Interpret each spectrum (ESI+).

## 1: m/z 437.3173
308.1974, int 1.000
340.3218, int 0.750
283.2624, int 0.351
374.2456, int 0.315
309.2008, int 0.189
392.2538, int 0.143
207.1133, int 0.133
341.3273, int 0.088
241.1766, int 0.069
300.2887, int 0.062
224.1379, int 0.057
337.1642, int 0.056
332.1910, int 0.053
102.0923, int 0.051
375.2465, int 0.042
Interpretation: Unassigned. Retention time: 37.1 min.

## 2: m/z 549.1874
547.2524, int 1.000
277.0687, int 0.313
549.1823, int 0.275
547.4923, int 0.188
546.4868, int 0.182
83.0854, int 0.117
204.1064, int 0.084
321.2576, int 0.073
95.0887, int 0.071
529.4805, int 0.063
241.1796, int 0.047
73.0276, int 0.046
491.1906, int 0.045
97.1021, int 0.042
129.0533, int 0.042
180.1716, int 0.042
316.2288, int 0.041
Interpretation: Not annotated. Retention time: 37.6 min.

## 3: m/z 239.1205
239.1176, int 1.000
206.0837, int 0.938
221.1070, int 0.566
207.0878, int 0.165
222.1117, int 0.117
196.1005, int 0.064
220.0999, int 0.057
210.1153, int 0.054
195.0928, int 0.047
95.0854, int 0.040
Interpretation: The ion is C15H15N2O+. Confidence 0.94. Retention time: 37.7 min.

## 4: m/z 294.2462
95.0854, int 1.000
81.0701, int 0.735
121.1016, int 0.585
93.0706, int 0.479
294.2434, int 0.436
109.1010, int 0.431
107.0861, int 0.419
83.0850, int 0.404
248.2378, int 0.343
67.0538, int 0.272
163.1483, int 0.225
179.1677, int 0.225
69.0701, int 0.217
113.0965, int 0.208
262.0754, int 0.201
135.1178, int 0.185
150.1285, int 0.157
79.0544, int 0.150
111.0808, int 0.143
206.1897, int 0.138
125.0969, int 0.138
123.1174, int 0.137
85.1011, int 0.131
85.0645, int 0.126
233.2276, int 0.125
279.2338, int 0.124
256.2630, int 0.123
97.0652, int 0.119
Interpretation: The ion is C18H32NO2+. Confidence 0.99. Retention time: 39.1 min.

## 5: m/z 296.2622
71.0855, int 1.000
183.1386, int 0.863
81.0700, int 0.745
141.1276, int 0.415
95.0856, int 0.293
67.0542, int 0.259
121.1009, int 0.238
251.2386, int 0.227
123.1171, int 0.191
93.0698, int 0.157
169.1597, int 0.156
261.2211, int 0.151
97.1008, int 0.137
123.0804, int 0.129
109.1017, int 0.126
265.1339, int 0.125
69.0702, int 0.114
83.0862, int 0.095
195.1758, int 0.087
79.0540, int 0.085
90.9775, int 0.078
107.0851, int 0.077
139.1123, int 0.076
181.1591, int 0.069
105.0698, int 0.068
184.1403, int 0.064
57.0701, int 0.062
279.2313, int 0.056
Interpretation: The ion is C18H34NO2+. Confidence 0.99. Retention time: 39.6 min.

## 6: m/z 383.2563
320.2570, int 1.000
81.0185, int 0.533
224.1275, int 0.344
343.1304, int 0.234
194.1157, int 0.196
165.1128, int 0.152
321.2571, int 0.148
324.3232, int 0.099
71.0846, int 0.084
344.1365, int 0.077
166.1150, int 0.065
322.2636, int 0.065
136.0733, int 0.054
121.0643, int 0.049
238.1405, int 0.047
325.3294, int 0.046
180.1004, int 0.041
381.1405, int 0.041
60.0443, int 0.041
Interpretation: No annotation. Retention time: 40.2 min.

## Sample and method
Acquired on: maXis
Preparation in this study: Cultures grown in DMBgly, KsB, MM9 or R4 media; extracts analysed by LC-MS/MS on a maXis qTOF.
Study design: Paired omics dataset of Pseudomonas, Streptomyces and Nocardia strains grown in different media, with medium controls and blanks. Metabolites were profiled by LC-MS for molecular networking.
Sample metadata: medium: MM9; run type: medium control
Project: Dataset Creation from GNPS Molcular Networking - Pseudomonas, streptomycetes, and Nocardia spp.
Tags: paired omics, Pseudomonas, Nocardia, Streptomycetes
Accession: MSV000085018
